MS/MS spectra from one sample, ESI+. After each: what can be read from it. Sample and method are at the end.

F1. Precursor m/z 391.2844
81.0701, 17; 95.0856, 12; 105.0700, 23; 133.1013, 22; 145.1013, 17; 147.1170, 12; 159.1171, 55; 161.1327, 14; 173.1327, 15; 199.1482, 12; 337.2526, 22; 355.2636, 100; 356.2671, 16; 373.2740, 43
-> Fragments: 373.2740 C24H37O3+, 355.2636 C24H35O2+, 337.2526 C24H33O+, 159.1171 C12H15+, 133.1013 C10H13+, 105.0700 C8H9+. C24H39O4+; most likely C24H38O4 as [M+H]+. No structure assigned. Class: Steroids and steroid derivatives. (p = 0.81). Retention 4.7 min.
Structure candidates for C24H38O4 [M+H]+, most likely first: CC(CCC(=O)O)C1CCC2C3CC(=O)C4CC(O)CCC4(C)C3CCC12C (0.09); 3beta,7beta-Dihydroxychol-5-en-24-oic Acid, CC(CCC(=O)O)C1CCC2C3C(O)C=C4CC(O)CCC4(C)C3CCC12C (0.05); other (0.86)

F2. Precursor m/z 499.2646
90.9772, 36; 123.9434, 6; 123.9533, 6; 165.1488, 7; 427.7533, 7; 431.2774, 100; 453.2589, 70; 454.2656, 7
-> No confident match or formula. Retention 4.7 min.

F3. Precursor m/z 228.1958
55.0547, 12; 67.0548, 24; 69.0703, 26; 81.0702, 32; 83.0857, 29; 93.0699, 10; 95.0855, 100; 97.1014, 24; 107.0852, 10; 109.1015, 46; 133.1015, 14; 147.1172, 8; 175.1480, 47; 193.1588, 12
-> Peaks explained: 175.1480 C13H19+, 95.0855 C7H11+. Composition C13H26NO2+; not identified further. (p = 1.00). Retention 4.7 min.

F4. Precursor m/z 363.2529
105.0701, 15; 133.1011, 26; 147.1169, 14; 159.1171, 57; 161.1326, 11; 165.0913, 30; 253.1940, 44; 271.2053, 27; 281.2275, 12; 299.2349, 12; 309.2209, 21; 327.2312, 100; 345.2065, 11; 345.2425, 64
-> Fragments: 345.2425 C22H33O3+, 327.2312 C22H31O2+, 159.1171 C12H15+. Composition C22H35O4+; not identified further. Class: Steroids and steroid derivatives. (p = 0.99). Retention 4.7 min.

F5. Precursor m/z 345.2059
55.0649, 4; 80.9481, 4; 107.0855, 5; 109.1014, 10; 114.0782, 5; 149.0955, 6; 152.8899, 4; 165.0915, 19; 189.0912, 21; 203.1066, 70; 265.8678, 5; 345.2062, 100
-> Fragment formulas: 203.1066 C13H15O2+, 189.0912 C12H13O2+, 165.0915 C10H13O2+, 149.0955 C10H13O+, 109.1014 C8H13+, 107.0855 C8H11+. Tentative composition C21H29O4+. (p = 0.65). Retention 4.7 min.

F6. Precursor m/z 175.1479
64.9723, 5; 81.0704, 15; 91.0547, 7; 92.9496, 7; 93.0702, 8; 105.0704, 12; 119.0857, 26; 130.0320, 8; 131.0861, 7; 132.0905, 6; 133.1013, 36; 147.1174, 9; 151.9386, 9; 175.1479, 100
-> Peaks explained: 133.1013 C10H13+, 119.0857 C9H11+, 105.0704 C8H9+, 81.0704 C6H9+. Composition C13H19+; not identified further. (p = 1.00). Retention 4.7 min.
Structure candidates for C13H20O [M+H-H2O]+, most likely first: 2,5,5-trimethyl-1,3,6,7-tetrahydronaphthalen-2-ol, CC1(O)CC=C2C(=CCCC2(C)C)C1 (0.12); CC1=CC2=CC(O)CC(C)(C)C2CC1 (in silico) (0.03); other (0.85)

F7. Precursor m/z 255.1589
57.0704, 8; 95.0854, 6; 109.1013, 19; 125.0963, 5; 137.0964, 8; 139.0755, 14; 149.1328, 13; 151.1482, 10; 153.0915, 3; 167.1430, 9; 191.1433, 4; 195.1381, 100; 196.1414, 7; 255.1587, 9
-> Assigned ions: 195.1381 C12H19O2+, 139.0755 C8H11O2+, 109.1013 C8H13+. C14H23O4+; most likely C14H22O4 as [M+H]+. No structure assigned. (p = 0.91). Retention 4.8 min.

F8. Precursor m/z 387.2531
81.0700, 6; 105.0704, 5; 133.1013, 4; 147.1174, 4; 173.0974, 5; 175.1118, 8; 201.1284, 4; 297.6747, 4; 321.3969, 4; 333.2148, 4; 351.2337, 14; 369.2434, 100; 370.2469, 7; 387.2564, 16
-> Peaks explained: 369.2434 C24H33O3+, 175.1118 C12H15O+, 147.1174 C11H15+, 133.1013 C10H13+, 105.0704 C8H9+, 81.0700 C6H9+. Composition C24H35O4+; not identified further. Class: Steroids and steroid derivatives. (p = 1.00). Retention 4.8 min.

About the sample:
Organism: Rattus norvegicus
Instrument: Q Exactive
Study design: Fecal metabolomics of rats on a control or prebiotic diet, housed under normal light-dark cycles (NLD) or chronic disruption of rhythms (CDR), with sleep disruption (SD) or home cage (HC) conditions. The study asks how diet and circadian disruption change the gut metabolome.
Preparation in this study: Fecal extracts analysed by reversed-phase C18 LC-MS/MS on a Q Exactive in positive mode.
Sample metadata: setting: normal light-dark cycle; treatment: control diet; material: feces
Project: ONR Primary - Rat - fecal
